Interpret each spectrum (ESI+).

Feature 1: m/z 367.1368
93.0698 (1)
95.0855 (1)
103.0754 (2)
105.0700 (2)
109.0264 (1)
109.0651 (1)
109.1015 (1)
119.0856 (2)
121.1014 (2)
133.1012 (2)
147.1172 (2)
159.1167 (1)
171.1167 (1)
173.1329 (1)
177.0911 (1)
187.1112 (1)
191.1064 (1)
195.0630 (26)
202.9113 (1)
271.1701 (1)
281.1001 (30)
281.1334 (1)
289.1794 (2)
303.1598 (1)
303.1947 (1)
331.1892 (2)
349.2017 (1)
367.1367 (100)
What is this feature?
The ion is C16H24NaO8+. RT 8.1 min.
Annotated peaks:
m/z 93.0698 C7H9+
m/z 95.0855 C7H11+
m/z 103.0754 C5H11O2+
m/z 105.0700 C8H9+
m/z 109.0651 C7H9O+
m/z 109.1015 C8H13+
m/z 119.0856 C9H11+
m/z 121.1014 C9H13+
m/z 133.1012 C10H13+
m/z 147.1172 C11H15+
m/z 159.1167 C12H15+
m/z 171.1167 C13H15+
m/z 173.1329 C13H17+
m/z 187.1112 C13H15O+
m/z 191.1064 C12H15O2+
m/z 195.0630 C8H12NaO4+
m/z 281.1001 C12H18NaO6+
m/z 367.1367 C16H24NaO8+ precursor

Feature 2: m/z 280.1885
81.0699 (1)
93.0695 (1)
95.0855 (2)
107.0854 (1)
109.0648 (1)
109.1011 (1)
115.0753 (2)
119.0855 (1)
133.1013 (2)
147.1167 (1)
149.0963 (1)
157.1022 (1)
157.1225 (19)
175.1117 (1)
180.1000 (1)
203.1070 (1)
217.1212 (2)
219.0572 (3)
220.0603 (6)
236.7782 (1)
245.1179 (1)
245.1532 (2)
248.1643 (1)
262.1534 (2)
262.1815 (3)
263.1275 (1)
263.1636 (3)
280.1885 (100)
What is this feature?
C14H27NNaO3+; most likely C14H27NO3 as [M+Na]+. No structure assigned. Another ion of the same compound would help confirm this. RT 8.1 min.
Annotated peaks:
m/z 81.0699 C6H9+
m/z 93.0695 C7H9+
m/z 95.0855 C7H11+
m/z 107.0854 C8H11+
m/z 109.0648 C7H9O+
m/z 109.1011 C8H13+
m/z 115.0753 C6H11O2+
m/z 119.0855 C9H11+
m/z 133.1013 C10H13+
m/z 147.1167 C11H15+
m/z 149.0963 C10H13O+
m/z 157.1022 C12H13+
m/z 157.1225 C9H17O2+
m/z 175.1117 C12H15O+
m/z 180.1000 C8H15NNaO2+
m/z 280.1885 C14H27NNaO3+ precursor

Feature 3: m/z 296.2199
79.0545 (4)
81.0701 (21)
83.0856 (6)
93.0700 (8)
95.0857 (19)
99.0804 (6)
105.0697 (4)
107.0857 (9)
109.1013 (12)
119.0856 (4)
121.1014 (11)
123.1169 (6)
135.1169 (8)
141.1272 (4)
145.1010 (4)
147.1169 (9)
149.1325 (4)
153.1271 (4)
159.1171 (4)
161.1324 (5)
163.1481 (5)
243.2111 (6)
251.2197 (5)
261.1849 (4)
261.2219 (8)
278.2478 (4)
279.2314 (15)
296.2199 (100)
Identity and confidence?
The ion is C15H31NNaO3+. Another ion of the same compound would help confirm this. RT 9.5 min.
Annotated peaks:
m/z 79.0545 C6H7+
m/z 81.0701 C6H9+
m/z 83.0856 C6H11+
m/z 93.0700 C7H9+
m/z 95.0857 C7H11+
m/z 99.0804 C6H11O+
m/z 105.0697 C8H9+
m/z 107.0857 C8H11+
m/z 109.1013 C8H13+
m/z 119.0856 C9H11+
m/z 121.1014 C9H13+
m/z 123.1169 C9H15+
m/z 135.1169 C10H15+
m/z 141.1272 C9H17O+
m/z 145.1010 C11H13+
m/z 147.1169 C11H15+
m/z 149.1325 C11H17+
m/z 153.1271 C10H17O+
m/z 159.1171 C12H15+
m/z 161.1324 C12H17+
m/z 163.1481 C12H19+
m/z 296.2199 C15H31NNaO3+ precursor

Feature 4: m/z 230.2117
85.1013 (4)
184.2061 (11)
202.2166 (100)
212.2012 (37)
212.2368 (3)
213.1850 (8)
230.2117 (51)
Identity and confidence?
C13H28NO2+; most likely C13H27NO2 as [M+H]+. No structure assigned. RT 9.7 min.
Annotated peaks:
m/z 184.2061 C12H26N+
m/z 202.2166 C12H28NO+
m/z 212.2012 C13H26NO+
m/z 213.1850 C13H25O2+
m/z 230.2117 C13H28NO2+ precursor

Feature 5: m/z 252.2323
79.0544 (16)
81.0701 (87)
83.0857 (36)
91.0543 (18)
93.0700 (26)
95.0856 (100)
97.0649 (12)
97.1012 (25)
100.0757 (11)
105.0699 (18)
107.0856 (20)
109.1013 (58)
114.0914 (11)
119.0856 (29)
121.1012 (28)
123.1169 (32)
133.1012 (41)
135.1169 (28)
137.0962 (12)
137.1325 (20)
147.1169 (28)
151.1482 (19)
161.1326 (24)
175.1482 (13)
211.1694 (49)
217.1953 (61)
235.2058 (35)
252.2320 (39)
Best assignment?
The ion is C16H30NO+. RT 10.2 min.
Annotated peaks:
m/z 79.0544 C6H7+
m/z 81.0701 C6H9+
m/z 83.0857 C6H11+
m/z 91.0543 C7H7+
m/z 93.0700 C7H9+
m/z 95.0856 C7H11+
m/z 97.0649 C6H9O+
m/z 97.1012 C7H13+
m/z 100.0757 C5H10NO+
m/z 105.0699 C8H9+
m/z 107.0856 C8H11+
m/z 109.1013 C8H13+
m/z 114.0914 C6H12NO+
m/z 119.0856 C9H11+
m/z 121.1012 C9H13+
m/z 123.1169 C9H15+
m/z 133.1012 C10H13+
m/z 135.1169 C10H15+
m/z 137.0962 C9H13O+
m/z 137.1325 C10H17+
m/z 151.1482 C11H19+
m/z 175.1482 C13H19+
m/z 217.1953 C16H25+
m/z 235.2058 C16H27O+
m/z 252.2320 C16H30NO+ precursor

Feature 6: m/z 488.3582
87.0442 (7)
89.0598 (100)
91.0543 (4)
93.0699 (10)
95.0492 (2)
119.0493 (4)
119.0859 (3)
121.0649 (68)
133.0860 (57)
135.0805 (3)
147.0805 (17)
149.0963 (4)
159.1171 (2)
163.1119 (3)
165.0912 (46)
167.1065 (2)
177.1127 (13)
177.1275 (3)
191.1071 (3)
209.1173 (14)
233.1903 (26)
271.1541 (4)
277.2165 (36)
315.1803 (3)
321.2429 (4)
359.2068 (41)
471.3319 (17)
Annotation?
The ion is C26H50NO7+. Class: Benzene and substituted derivatives. RT 10.4 min.
Annotated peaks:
m/z 87.0442 C4H7O2+
m/z 93.0699 C7H9+
m/z 121.0649 C8H9O+
m/z 147.0805 C10H11O+
m/z 149.0963 C10H13O+
m/z 165.0912 C10H13O2+
m/z 209.1173 C12H17O3+
m/z 233.1903 C16H25O+
m/z 271.1541 C14H23O5+
m/z 359.2068 C18H31O7+
m/z 471.3319 C26H47O7+

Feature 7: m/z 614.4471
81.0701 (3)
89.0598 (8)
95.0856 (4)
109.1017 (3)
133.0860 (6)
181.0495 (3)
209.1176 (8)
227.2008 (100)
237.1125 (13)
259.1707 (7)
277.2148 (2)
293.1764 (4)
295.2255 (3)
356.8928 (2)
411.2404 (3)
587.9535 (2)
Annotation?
C30H64NO11+; most likely C30H60O11 as [M+NH4]+. No structure assigned. RT 10.6 min.
Annotated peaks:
m/z 89.0598 C4H9O2+
m/z 95.0856 C7H11+
m/z 133.0860 C6H13O3+
m/z 209.1176 C12H17O3+
m/z 227.2008 C14H27O2+
m/z 237.1125 C13H17O4+
Ranked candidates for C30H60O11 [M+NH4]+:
CCCCCCCCCCCC(=O)OCCOCCOCCOCCOCCOCCOCCOCCOCCO: 50%
something else: 50%

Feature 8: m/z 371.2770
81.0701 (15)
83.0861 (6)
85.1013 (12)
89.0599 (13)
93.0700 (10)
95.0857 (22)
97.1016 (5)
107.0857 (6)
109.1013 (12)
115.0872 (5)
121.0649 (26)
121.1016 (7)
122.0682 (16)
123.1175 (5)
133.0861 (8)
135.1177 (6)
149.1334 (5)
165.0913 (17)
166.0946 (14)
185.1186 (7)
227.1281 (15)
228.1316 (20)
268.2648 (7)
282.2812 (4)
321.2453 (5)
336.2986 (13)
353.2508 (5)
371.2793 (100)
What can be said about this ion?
C19H40NaO5+; most likely C19H40O5 as [M+Na]+. No structure assigned. Class: Organooxygen compounds. Another ion of the same compound would help confirm this. RT 10.7 min.
Annotated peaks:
m/z 81.0701 C6H9+
m/z 83.0861 C6H11+
m/z 85.1013 C6H13+
m/z 93.0700 C7H9+
m/z 95.0857 C7H11+
m/z 97.1016 C7H13+
m/z 107.0857 C8H11+
m/z 109.1013 C8H13+
m/z 121.0649 C8H9O+
m/z 121.1016 C9H13+
m/z 123.1175 C9H15+
m/z 135.1177 C10H15+
m/z 149.1334 C11H17+
m/z 371.2793 C19H40NaO5+ precursor

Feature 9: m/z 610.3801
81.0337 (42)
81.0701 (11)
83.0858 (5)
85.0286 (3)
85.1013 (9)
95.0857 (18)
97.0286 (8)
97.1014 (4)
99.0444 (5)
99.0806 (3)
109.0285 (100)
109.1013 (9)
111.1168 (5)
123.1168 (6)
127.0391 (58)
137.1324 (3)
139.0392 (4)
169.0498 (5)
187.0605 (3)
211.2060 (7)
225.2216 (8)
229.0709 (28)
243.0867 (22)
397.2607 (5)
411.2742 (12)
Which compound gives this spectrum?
C29H56NO12+; most likely C29H52O12 as [M+NH4]+. No structure assigned. RT 10.8 min.
Annotated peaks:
m/z 81.0337 C5H5O+
m/z 81.0701 C6H9+
m/z 83.0858 C6H11+
m/z 85.1013 C6H13+
m/z 95.0857 C7H11+
m/z 97.0286 C5H5O2+
m/z 99.0444 C5H7O2+
m/z 109.0285 C6H5O2+
m/z 109.1013 C8H13+
m/z 111.1168 C8H15+
m/z 123.1168 C9H15+
m/z 127.0391 C6H7O3+
m/z 169.0498 C8H9O4+
m/z 211.2060 C14H27O+
m/z 225.2216 C15H29O+
m/z 229.0709 C10H13O6+
m/z 243.0867 C11H15O6+

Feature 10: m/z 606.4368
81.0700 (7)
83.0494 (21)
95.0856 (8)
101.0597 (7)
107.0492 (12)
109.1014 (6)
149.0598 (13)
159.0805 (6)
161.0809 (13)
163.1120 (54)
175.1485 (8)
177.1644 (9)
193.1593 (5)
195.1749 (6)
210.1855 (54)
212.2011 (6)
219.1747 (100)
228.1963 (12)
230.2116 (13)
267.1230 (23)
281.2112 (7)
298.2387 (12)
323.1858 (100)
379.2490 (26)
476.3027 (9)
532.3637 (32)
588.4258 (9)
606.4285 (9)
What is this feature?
C35H60NO7+; most likely C35H59NO7 as [M+H]+. No structure assigned. RT 10.8 min.
Annotated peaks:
m/z 81.0700 C6H9+
m/z 83.0494 C5H7O+
m/z 95.0856 C7H11+
m/z 101.0597 C5H9O2+
m/z 107.0492 C7H7O+
m/z 109.1014 C8H13+
m/z 149.0598 C9H9O2+
m/z 159.0805 C11H11O+
m/z 161.0809 C7H13O4+
m/z 163.1120 C11H15O+
m/z 175.1485 C13H19+
m/z 177.1644 C13H21+
m/z 193.1593 C13H21O+
m/z 195.1749 C13H23O+
m/z 210.1855 C13H24NO+
m/z 212.2011 C13H26NO+
m/z 219.1747 C15H23O+
m/z 228.1963 C13H26NO2+
m/z 230.2116 C13H28NO2+
m/z 267.1230 C14H19O5+
m/z 281.2112 C17H29O3+
m/z 298.2387 C17H32NO3+
m/z 323.1858 C18H27O5+
m/z 379.2490 C22H35O5+
m/z 476.3027 C27H42NO6+
m/z 532.3637 C31H50NO6+
m/z 588.4258 C35H58NO6+

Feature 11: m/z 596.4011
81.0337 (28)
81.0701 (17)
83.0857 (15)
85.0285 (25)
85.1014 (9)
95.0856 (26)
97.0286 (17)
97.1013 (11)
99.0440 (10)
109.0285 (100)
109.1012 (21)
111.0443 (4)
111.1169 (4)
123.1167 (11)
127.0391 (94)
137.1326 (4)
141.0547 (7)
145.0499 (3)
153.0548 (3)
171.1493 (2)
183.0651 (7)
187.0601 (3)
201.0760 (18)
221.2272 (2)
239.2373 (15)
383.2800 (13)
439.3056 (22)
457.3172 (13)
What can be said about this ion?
C29H58NO11+; most likely C29H54O11 as [M+NH4]+. No structure assigned. Class: Saccharolipids. RT 10.8 min.
Annotated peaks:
m/z 81.0337 C5H5O+
m/z 81.0701 C6H9+
m/z 83.0857 C6H11+
m/z 85.0285 C4H5O2+
m/z 85.1014 C6H13+
m/z 95.0856 C7H11+
m/z 97.0286 C5H5O2+
m/z 97.1013 C7H13+
m/z 99.0440 C5H7O2+
m/z 109.0285 C6H5O2+
m/z 109.1012 C8H13+
m/z 111.1169 C8H15+
m/z 123.1167 C9H15+
m/z 127.0391 C6H7O3+
m/z 141.0547 C7H9O3+
m/z 183.0651 C9H11O4+
m/z 201.0760 C9H13O5+
m/z 239.2373 C16H31O+

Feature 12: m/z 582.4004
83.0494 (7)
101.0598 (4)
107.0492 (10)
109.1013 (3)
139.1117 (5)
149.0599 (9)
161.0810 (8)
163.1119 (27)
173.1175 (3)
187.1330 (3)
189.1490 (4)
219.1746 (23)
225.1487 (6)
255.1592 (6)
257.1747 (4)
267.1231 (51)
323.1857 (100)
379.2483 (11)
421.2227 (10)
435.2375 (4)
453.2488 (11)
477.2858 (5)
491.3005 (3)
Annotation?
C32H56NO8+; most likely C32H52O8 as [M+NH4]+. No structure assigned. RT 10.9 min.
Annotated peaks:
m/z 83.0494 C5H7O+
m/z 101.0598 C5H9O2+
m/z 107.0492 C7H7O+
m/z 139.1117 C9H15O+
m/z 149.0599 C9H9O2+
m/z 161.0810 C7H13O4+
m/z 163.1119 C11H15O+
m/z 189.1490 C10H21O3+
m/z 219.1746 C15H23O+
m/z 225.1487 C13H21O3+
m/z 255.1592 C14H23O4+
m/z 257.1747 C14H25O4+
m/z 267.1231 C14H19O5+
m/z 323.1857 C18H27O5+
m/z 379.2483 C22H35O5+
m/z 453.2488 C24H37O8+

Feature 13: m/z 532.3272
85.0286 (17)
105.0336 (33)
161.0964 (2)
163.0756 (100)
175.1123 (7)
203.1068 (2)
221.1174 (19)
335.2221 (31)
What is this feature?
The ion is C30H46NO7+. RT 11.0 min.
Annotated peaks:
m/z 85.0286 C4H5O2+
m/z 105.0336 C7H5O+
m/z 163.0756 C10H11O2+
m/z 175.1123 C12H15O+
m/z 221.1174 C13H17O3+
m/z 335.2221 C20H31O4+

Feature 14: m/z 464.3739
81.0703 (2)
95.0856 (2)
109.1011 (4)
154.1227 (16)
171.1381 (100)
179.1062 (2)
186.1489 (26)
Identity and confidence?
Ion formula probably C28H50NO4+. RT 11.1 min.
Annotated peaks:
m/z 109.1011 C8H13+
m/z 154.1227 C9H16NO+
m/z 171.1381 C10H19O2+
m/z 186.1489 C10H20NO2+

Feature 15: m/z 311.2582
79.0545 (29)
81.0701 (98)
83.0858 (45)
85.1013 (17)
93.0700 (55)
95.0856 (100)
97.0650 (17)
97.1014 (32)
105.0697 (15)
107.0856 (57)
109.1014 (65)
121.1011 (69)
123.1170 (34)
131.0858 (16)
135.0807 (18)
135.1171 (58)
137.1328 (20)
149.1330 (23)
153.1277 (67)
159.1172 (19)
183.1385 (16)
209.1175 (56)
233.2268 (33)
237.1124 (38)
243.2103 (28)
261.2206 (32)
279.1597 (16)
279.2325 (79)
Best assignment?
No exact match. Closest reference: 8-hydroxy-8-(3-octyloxiran-2-yl)octanoic acid, CCCCCCCCC1OC1C(O)CCCCCCC(=O)O ([M+H-H2O]+ 297.2424), shifted by +14.0157 (+CH2). That gives C19H35O3+. The formula is firmer than the structure. RT 11.1 min.
Annotated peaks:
m/z 79.0545 C6H7+
m/z 81.0701 C6H9+
m/z 83.0858 C6H11+
m/z 85.1013 C6H13+
m/z 93.0700 C7H9+
m/z 95.0856 C7H11+
m/z 97.0650 C6H9O+
m/z 97.1014 C7H13+
m/z 105.0697 C8H9+
m/z 107.0856 C8H11+
m/z 109.1014 C8H13+
m/z 121.1011 C9H13+
m/z 123.1170 C9H15+
m/z 131.0858 C10H11+
m/z 135.1171 C10H15+
m/z 137.1328 C10H17+
m/z 149.1330 C11H17+
m/z 159.1172 C12H15+
m/z 183.1385 C11H19O2+
m/z 233.2268 C17H29+
m/z 243.2103 C18H27+
m/z 261.2206 C18H29O+
m/z 279.2325 C18H31O2+

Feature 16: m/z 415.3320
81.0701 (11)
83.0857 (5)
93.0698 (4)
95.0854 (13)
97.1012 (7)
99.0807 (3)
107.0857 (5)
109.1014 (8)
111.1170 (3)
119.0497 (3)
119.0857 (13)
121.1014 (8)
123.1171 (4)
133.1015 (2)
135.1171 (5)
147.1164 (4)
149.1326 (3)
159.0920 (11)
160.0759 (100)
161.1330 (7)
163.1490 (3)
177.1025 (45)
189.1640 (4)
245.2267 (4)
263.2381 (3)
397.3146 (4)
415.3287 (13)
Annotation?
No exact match. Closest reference: FA 18:1 amide of serotonin ([M+H]+ 441.3476), shifted by -26.0157 (-C2H2). Formula C26H42N2O2, [M+H]+. Reads as C2H2 fewer. The formula is firmer than the structure. RT 11.4 min.
Annotated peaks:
m/z 81.0701 C6H9+
m/z 83.0857 C6H11+
m/z 93.0698 C7H9+
m/z 95.0854 C7H11+
m/z 97.1012 C7H13+
m/z 107.0857 C8H11+
m/z 109.1014 C8H13+
m/z 111.1170 C8H15+
m/z 119.0857 C9H11+
m/z 121.1014 C9H13+
m/z 123.1171 C9H15+
m/z 133.1015 C10H13+
m/z 135.1171 C10H15+
m/z 147.1164 C11H15+
m/z 149.1326 C11H17+
m/z 159.0920 C10H11N2+
m/z 160.0759 C10H10NO+
m/z 161.1330 C12H17+
m/z 163.1490 C12H19+
m/z 177.1025 C10H13N2O+
m/z 415.3287 C26H43N2O2+ precursor

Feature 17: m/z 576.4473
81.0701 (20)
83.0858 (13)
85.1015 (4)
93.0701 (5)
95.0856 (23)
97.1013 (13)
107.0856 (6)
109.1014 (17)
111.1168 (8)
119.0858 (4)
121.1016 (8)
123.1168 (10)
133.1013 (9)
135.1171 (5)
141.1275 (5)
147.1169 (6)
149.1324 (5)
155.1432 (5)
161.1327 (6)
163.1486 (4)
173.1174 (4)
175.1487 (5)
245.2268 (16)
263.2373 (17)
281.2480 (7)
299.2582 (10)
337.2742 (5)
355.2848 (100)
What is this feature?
C31H62NO8+; most likely C31H58O8 as [M+NH4]+. No structure assigned. RT 11.5 min.
Annotated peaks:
m/z 81.0701 C6H9+
m/z 83.0858 C6H11+
m/z 85.1015 C6H13+
m/z 93.0701 C7H9+
m/z 95.0856 C7H11+
m/z 97.1013 C7H13+
m/z 107.0856 C8H11+
m/z 109.1014 C8H13+
m/z 111.1168 C8H15+
m/z 119.0858 C9H11+
m/z 121.1016 C9H13+
m/z 123.1168 C9H15+
m/z 133.1013 C10H13+
m/z 135.1171 C10H15+
m/z 141.1275 C9H17O+
m/z 147.1169 C11H15+
m/z 149.1324 C11H17+
m/z 155.1432 C10H19O+
m/z 161.1327 C12H17+
m/z 163.1486 C12H19+
m/z 173.1174 C9H17O3+
m/z 175.1487 C13H19+
m/z 245.2268 C18H29+
m/z 263.2373 C18H31O+
m/z 281.2480 C18H33O2+
m/z 299.2582 C18H35O3+
m/z 355.2848 C21H39O4+

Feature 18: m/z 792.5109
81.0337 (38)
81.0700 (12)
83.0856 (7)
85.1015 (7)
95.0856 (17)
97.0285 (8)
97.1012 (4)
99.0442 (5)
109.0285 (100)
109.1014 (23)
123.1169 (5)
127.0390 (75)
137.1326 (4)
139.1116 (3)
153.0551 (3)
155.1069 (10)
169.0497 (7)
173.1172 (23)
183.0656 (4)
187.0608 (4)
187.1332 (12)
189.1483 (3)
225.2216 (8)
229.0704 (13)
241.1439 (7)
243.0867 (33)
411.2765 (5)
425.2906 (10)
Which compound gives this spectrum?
C40H74NO14+; most likely C40H70O14 as [M+NH4]+. No structure assigned. RT 11.6 min.
Annotated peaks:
m/z 81.0337 C5H5O+
m/z 81.0700 C6H9+
m/z 83.0856 C6H11+
m/z 85.1015 C6H13+
m/z 95.0856 C7H11+
m/z 97.0285 C5H5O2+
m/z 97.1012 C7H13+
m/z 99.0442 C5H7O2+
m/z 109.0285 C6H5O2+
m/z 109.1014 C8H13+
m/z 123.1169 C9H15+
m/z 127.0390 C6H7O3+
m/z 137.1326 C10H17+
m/z 155.1069 C9H15O2+
m/z 169.0497 C8H9O4+
m/z 173.1172 C9H17O3+
m/z 183.0656 C9H11O4+
m/z 187.0608 C8H11O5+
m/z 187.1332 C10H19O3+
m/z 225.2216 C15H29O+
m/z 229.0704 C10H13O6+
m/z 241.1439 C13H21O4+
m/z 243.0867 C11H15O6+
m/z 425.2906 C24H41O6+

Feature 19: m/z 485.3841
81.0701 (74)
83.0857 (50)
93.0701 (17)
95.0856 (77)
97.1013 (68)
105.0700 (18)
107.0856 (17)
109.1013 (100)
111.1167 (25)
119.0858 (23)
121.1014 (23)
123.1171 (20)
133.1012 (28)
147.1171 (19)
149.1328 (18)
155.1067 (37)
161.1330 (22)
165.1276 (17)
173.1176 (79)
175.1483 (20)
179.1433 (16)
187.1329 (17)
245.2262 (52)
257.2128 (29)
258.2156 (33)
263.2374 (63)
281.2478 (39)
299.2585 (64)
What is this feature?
The ion is C28H53O6+. Another ion of the same compound would help confirm this. RT 11.6 min.
Annotated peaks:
m/z 81.0701 C6H9+
m/z 83.0857 C6H11+
m/z 93.0701 C7H9+
m/z 95.0856 C7H11+
m/z 97.1013 C7H13+
m/z 105.0700 C8H9+
m/z 107.0856 C8H11+
m/z 109.1013 C8H13+
m/z 111.1167 C8H15+
m/z 119.0858 C9H11+
m/z 121.1014 C9H13+
m/z 123.1171 C9H15+
m/z 133.1012 C10H13+
m/z 147.1171 C11H15+
m/z 149.1328 C11H17+
m/z 155.1067 C9H15O2+
m/z 161.1330 C12H17+
m/z 165.1276 C11H17O+
m/z 173.1176 C9H17O3+
m/z 175.1483 C13H19+
m/z 179.1433 C12H19O+
m/z 187.1329 C10H19O3+
m/z 245.2262 C18H29+
m/z 263.2374 C18H31O+
m/z 281.2478 C18H33O2+
m/z 299.2585 C18H35O3+

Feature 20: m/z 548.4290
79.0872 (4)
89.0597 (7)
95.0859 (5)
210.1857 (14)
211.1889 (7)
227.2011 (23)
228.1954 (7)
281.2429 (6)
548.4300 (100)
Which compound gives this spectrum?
C31H59NNaO5+; most likely C31H59NO5 as [M+Na]+. No structure assigned. Class: Carboxylic acids and derivatives. Another ion of the same compound would help confirm this. RT 11.8 min.
Annotated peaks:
m/z 95.0859 C7H11+
m/z 210.1857 C13H24NO+
m/z 227.2011 C14H27O2+
m/z 228.1954 C13H26NO2+
m/z 548.4300 C31H59NNaO5+ precursor

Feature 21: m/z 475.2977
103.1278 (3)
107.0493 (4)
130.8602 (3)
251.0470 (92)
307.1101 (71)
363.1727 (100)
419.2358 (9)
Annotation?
C28H44O4P+; most likely C28H43O4P as [M+H]+. No structure assigned. Class: Organic phosphoric acids and derivatives. RT 12.9 min.
Annotated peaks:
m/z 251.0470 C12H12O4P+
m/z 307.1101 C16H20O4P+
m/z 363.1727 C20H28O4P+
m/z 419.2358 C24H36O4P+
Ranked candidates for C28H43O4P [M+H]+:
bis(2,4-ditert-butylphenyl) hydrogen phosphate, CC(C)(C)c1ccc(OP(=O)(O)Oc2ccc(C(C)(C)C)cc2C(C)(C)C)c(C(C)(C)C)c1: 41%
something else: 59%

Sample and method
Source given for the study: environmental samples
Acquired on: Q Exactive
Material: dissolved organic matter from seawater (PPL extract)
Extract: solid phase extraction (PPL), methanol
Method: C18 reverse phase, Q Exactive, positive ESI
Study: Lab ETNP 2017 and 2018
Keywords: DOM, marine metabolomes
